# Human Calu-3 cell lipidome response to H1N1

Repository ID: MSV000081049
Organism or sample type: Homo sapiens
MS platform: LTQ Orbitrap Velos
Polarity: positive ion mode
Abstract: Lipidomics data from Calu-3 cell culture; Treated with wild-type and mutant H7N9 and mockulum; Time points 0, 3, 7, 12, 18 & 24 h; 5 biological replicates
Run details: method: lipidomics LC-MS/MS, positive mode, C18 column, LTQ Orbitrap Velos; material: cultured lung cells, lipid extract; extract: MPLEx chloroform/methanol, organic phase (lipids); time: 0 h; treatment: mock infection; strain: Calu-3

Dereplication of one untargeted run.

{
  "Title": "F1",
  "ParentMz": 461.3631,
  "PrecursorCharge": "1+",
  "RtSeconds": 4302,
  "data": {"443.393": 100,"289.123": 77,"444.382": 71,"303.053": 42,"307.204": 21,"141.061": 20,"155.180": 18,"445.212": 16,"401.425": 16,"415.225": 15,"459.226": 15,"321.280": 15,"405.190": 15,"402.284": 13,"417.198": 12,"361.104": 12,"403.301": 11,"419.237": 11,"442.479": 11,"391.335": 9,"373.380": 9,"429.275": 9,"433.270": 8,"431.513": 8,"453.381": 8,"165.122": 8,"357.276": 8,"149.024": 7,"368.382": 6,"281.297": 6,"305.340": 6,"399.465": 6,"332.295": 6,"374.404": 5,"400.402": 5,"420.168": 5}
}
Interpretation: Unassigned.

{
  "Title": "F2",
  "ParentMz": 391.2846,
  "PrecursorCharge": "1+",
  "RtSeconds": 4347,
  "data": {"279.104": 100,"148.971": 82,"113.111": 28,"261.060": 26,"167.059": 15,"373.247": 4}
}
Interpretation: Not annotated.

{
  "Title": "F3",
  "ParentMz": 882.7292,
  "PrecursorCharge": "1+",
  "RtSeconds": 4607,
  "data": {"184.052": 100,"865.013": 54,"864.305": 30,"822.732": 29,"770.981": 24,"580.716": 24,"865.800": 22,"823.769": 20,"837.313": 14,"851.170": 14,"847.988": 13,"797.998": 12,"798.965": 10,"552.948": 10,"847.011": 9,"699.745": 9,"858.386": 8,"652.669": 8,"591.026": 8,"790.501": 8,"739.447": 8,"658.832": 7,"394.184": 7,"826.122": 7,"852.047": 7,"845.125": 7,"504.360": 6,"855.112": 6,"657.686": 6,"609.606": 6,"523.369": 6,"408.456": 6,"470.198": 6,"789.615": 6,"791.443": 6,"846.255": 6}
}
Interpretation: Not annotated.

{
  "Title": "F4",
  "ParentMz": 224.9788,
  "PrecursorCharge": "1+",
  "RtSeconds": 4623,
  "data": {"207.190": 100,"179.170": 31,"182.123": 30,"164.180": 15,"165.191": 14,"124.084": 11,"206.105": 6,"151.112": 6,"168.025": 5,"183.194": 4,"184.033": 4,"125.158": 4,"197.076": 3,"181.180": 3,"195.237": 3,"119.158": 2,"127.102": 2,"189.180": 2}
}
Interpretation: Not annotated.
